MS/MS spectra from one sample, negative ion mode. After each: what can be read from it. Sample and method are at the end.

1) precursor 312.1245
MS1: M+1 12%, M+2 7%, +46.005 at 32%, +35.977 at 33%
92.9266 17
102.9553 10
134.0460 101 C4H8NO4-
135.0441 6
148.0523 6
178.0503 31 C9H8NO3-
266.1196 21
297.0672 5
297.1009 111 C17H15NO4-•
312.1243 999 C18H18NO4- (precursor)
ID: The ion is C18H18NO4-. Estimated probability 1.00. Eluted at 1.0 min. CE 21.5.

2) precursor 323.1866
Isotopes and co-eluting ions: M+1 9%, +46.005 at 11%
71.0487 105
95.0486 62
129.0543 56
133.0642 52
151.0755 181 C9H11O2-
161.0967 50 C11H13O-
171.1018 254 C9H15O3-
185.1178 72 C10H17O3-
189.1280 62 C13H17O-
209.1174 162 C12H17O3-
233.1186 52 C14H17O3- loss of C4H10O2
243.1752 162 C17H23O- loss of CH4O4
249.1498 102 C15H21O3- loss of C3H6O2
251.1650 80 C15H23O3- loss of C3H4O2
261.1859 87 C17H25O2- loss of CH2O3
265.1441 50 C15H21O4- loss of C3H6O
279.1609 59 C16H23O4- loss of C2H4O
279.1945 52
287.1656 610 C18H23O3- loss of 2 H2O
305.1758 512 C18H25O4- loss of H2O
305.2121 383
323.1868 999 C18H27O5- (precursor)
ID: The ion is C18H27O5-. Estimated probability 0.99. Eluted at 1.1 min. CE 21.5.

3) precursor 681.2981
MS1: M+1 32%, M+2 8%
59.0123 29
77.9497 26
87.0074 32
101.0594 872
129.0543 106
141.0907 49
185.0808 51
219.1754 27
243.1605 234 C13H23O4-
287.1501 497 C14H23O6-
287.1807 27
315.1275 37
346.2103 31
407.1567 180 C17H27O11-
425.1657 188 C17H29O12-
467.1767 67 C19H31O13-
480.9004 33
491.2125 82 C22H35O12-
509.2237 999 C22H37O13-
551.2324 148
593.2805 125 C27H45O14- loss of C3H4O3
ID: Likely formula C29H48O15 ([M+HCOO]-, ion C30H49O17-). Estimated probability 0.99. Eluted at 1.1 min. CE 21.5.
Structure candidates for C29H48O15 [M+HCOO]-, most likely first: 7% CCC(C)C(=O)OC1C(CO)OC(OC2(CO)OC(COC(C)=O)C(O)C2O)C(OC(=O)C(C)CC)C1OC(=O)C(C)CC | 5% CCCCC(=O)OC1C(CO)OC(OC2(CO)OC(CO)C(OC(C)=O)C2O)C(OC(=O)CCCC)C1OC(=O)CCCC | 3% CCC(C)C(=O)OC1C(COC(C)=O)OC(OC2(CO)OC(CO)C(O)C2O)C(OC(=O)C(C)CC)C1OC(=O)C(C)CC (in silico) | 85% none of these

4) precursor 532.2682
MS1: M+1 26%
203.1792 55
224.0692 52 C7H15NO5P-
242.0794 23
247.1702 630 C16H23O2-
472.2469 999 C23H39NO7P- loss of C2H4O2
ID: [M+HCOO]- of LPC 16:4, C24H42NO7P (rule-based lipid annotation). The chain is known only by its carbons and double bonds. Eluted at 1.2 min. CE 21.5.

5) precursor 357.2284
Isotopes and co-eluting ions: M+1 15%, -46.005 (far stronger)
55.9632 108
108.0562 96
282.1659 123
299.1474 141
311.2233 999 C18H31O4- loss of CH2O2
357.2266 261 C19H33O6- (precursor)
ID: The ion is C19H33O6-. Estimated probability 0.92. Eluted at 1.4 min. CE 21.5.

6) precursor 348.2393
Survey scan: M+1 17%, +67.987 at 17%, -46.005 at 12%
69.0613 99
199.1696 34
284.2236 23
302.2339 999 C16H32NO4- loss of CH2O2
ID: The ion is C17H34NO6-. Estimated probability 1.00. Eluted at 1.6 min. CE 21.5.

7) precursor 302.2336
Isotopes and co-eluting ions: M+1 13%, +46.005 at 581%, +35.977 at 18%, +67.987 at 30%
99.9243 8
115.9196 8
120.0653 150
144.9230 8
197.8560 9
198.8631 15
199.1697 298 C12H23O2-
236.2008 10
252.1984 7
254.2125 67 C15H28NO2- loss of CH4O2
284.2234 120 C16H30NO3- loss of H2O
302.2339 999 C16H32NO4- (precursor)
ID: Likely formula C16H33NO4 ([M-H]-, ion C16H32NO4-). Estimated probability 0.99. Eluted at 1.7 min. CE 21.5.
Structure candidates for C16H33NO4 [M-H]-, most likely first: 39% N-[1,3-dihydroxy-2-(hydroxymethyl)propan-2-yl]dodecanamide, CCCCCCCCCCCC(=O)NC(CO)(CO)CO | 4% [2-amino-3-hydroxy-2-(hydroxymethyl)propyl] dodecanoate, CCCCCCCCCCCC(=O)OCC(N)(CO)CO | 57% none of these

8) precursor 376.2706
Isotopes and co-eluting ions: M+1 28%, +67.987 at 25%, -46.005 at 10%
71.0303 65
227.2016 34
330.2652 999 C18H36NO4- loss of CH2O2
330.3059 30
ID: The ion is C19H38NO6-. Estimated probability 1.00. Eluted at 2.5 min. CE 21.5.

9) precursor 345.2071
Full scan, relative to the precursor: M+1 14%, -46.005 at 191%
196.9221 66
210.8662 109
285.1896 145
299.2014 999 C20H27O2- loss of CH2O2
299.2327 88
ID: The ion is C21H29O4-. Estimated probability 1.00. Eluted at 3.2 min. CE 21.5.

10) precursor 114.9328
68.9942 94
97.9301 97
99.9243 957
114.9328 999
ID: Unknown. Eluted at 3.4 min. CE 21.5.

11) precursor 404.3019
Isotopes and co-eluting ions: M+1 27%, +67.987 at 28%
65.9539 22
199.8503 27
240.2027 24
255.2337 29
302.1360 24
340.2855 25
358.2966 999 C20H40NO4- loss of CH2O2
398.0403 24
ID: The ion is C21H42NO6-. Estimated probability 0.99. Eluted at 4.1 min. CE 21.5.

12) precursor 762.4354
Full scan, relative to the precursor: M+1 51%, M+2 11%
203.1801 91 C15H23-
247.1701 999 C16H23O2-
472.2471 104 C23H39NO7P-
702.4139 380 C39H61NO8P- loss of C2H4O2
ID: Lipid: PC 16:4_16:4 (C40H64NO8P, [M+HCOO]-). Eluted at 6.4 min. CE 21.5.

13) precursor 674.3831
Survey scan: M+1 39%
149.1324 25
203.1799 116 C15H23-
247.1701 999 C16H23O2-
426.2054 24
444.2160 91 C21H35NO7P-
674.3818 112 C37H57NO8P- (precursor)
ID: phosphatidylethanolamine; PE 16:4_16:4; C37H58NO8P; [M-H]-. Eluted at 6.5 min. CE 21.5.

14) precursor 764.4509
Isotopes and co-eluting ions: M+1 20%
55.8918 55
121.9520 53
174.2253 62
193.9265 62
247.1704 791 C16H23O2-
249.1860 890 C16H25O2-
255.3150 59
288.7141 59
704.4301 999 C39H63NO8P- loss of C2H4O2
ID: Fragments are those of a phosphatidylcholine. Mass fits PC 16:3_16:4, C40H66NO8P, as [M+HCOO]-. Double-bond positions are not determined. Eluted at 6.8 min. CE 21.5.

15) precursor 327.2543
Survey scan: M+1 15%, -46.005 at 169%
60.0560 85
75.0073 451
132.9331 82
208.7913 104
225.9061 81
281.2486 999 C18H33O2- loss of CH2O2
327.2541 175 C19H35O4- (precursor)
ID: The ion is C19H35O4-. Estimated probability 1.00. Eluted at 7.1 min. CE 21.5.

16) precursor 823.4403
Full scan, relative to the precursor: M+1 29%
241.0117 103 C6H10O8P-
247.1705 108 C16H23O2-
277.2180 41 C18H29O2-
306.8421 29
383.1634 119 C19H28O6P-
545.2122 67
575.2614 39 C27H44O11P-
656.8447 31
823.4410 999 C43H68O13P- (precursor)
ID: phosphatidylinositol; PI 16:4_18:3; C43H69O13P; [M-H]-. Eluted at 7.3 min. CE 21.5.

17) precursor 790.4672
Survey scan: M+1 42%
71.0497 68 C4H7O-
71.0538 30
203.1796 56 C15H23-
231.2116 25
247.1702 479 C16H23O2-
247.1957 25
275.1703 24
275.2018 999 C18H27O2-
275.2330 26
472.2476 65 C23H39NO7P-
500.2808 30
730.4453 681 C41H65NO8P- loss of C2H4O2
ID: PC 16:4_18:4, C42H68NO8P, [M+HCOO]-; phosphatidylcholine by its class-specific fragments. Chain lengths come from the fragments; sn-positions and double-bond positions are open. Eluted at 7.5 min. CE 21.5.

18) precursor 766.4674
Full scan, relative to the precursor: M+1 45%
203.1802 89 C15H23-
247.1703 999 C16H23O2-
247.1961 40
251.1746 26
251.2016 677 C16H27O2-
472.2486 46
476.2798 154
493.5245 23
677.1780 22
706.4459 900 C39H65NO8P- loss of C2H4O2
ID: Level 3: PC 16:2_16:4 | C40H68NO8P | [M+HCOO]-. Double-bond positions are not determined. Eluted at 8.0 min. CE 21.5.

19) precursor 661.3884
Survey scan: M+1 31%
52.9998 57
70.9976 264
78.9576 312
90.0215 53
152.9949 710 C3H6O5P-
203.1803 92 C15H23-
247.1698 857 C16H23O2-
277.2178 999 C18H29O2-
350.4159 69
367.1391 67
375.0632 72
383.1631 797 C19H28O6P-
401.1753 368
413.2116 434
431.2223 143
580.7363 65
661.3819 458 C37H58O8P- (precursor)
ID: Level 3: PA 16:4_18:3 | C37H59O8P | [M-H]-. Eluted at 8.4 min. CE 21.5.

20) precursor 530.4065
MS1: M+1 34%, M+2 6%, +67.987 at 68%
68.9983 44 C3HO2-
199.1698 999 C12H23O2-
ID: The ion is C29H56NO7-. Likely class: Fatty Acyls. Estimated probability 0.92. Eluted at 8.5 min. CE 21.5.

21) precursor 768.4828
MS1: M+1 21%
86.9711 60
120.9607 61
221.0343 63
221.1545 155 C14H21O2-
249.1859 539 C16H25O2-
251.2017 273 C16H27O2-
267.8594 63
277.2186 347
279.2329 348 C18H31O2-
371.9687 72
708.4619 999 C39H67NO8P- loss of C2H4O2
768.4929 69
ID: Level 3: PC 32:5 | C40H70NO8P | [M+HCOO]-. Sum composition; the individual chains are not resolved. Eluted at 8.6 min. CE 21.5.

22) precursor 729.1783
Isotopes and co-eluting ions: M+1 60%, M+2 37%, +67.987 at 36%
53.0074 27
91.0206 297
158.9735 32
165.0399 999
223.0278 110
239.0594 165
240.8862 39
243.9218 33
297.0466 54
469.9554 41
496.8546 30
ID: No annotation. Eluted at 8.6 min. CE 21.5.

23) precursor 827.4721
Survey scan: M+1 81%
82.8657 15
86.9045 18
91.9443 51
180.1752 16
218.9781 18
241.0120 84 C6H10O8P-
251.2030 39
279.2326 20 C18H31O2-
385.1793 19 C19H30O6P-
387.1951 43 C19H32O6P-
547.2300 31 C25H40O11P-
549.2465 35 C25H42O11P-
567.2667 19
827.4714 999 C43H72O13P- (precursor)
ID: Likely formula C43H73O13P ([M-H]-, ion C43H72O13P-). Likely class: Glycerophospholipids. Estimated probability 1.00. Eluted at 9.0 min. CE 21.5.

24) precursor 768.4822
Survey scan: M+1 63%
203.1805 37
247.1702 423 C16H23O2-
251.2008 38
253.2171 999 C16H29O2-
279.2329 37
287.0751 34
425.1186 33
472.2442 65
478.2904 38
708.4613 970 C39H67NO8P- loss of C2H4O2
ID: [M+HCOO]- of PC 16:1_16:4, C40H70NO8P (rule-based lipid annotation). Eluted at 9.0 min. CE 21.5.

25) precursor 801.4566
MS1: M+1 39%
70.8856 33
78.9578 7
89.0534 56
152.9943 11
203.1799 12 C15H23-
222.9999 11
241.0117 70 C6H10O8P-
247.1703 68 C16H23O2-
255.2330 40 C16H31O2-
297.0408 7 C16H9O6-
383.1629 11 C19H28O6P-
391.2256 79 C19H36O6P-
415.7170 6
481.3287 5 C24H50O7P-
545.2177 16
553.2792 64 C25H46O11P-
571.2886 16 C25H48O12P-
801.4562 999 C41H70O13P- (precursor)
ID: Lipid: PI 16:0_16:4 (C41H71O13P, [M-H]-). Chain lengths come from the fragments; sn-positions and double-bond positions are open. Eluted at 9.6 min. CE 21.5.

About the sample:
Sample origin: Solanum lycopersicum
MS platform: Thermo Q Exactive Plus Orbitrap
Preparation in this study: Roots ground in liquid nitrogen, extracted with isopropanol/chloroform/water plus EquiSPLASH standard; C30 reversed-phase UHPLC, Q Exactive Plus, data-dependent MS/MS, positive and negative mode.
Treatment: hypoxia (48 h waterlogging)
Material: roots
Method: C30 reversed phase, negative mode
Strain: Moneymaker
Extract: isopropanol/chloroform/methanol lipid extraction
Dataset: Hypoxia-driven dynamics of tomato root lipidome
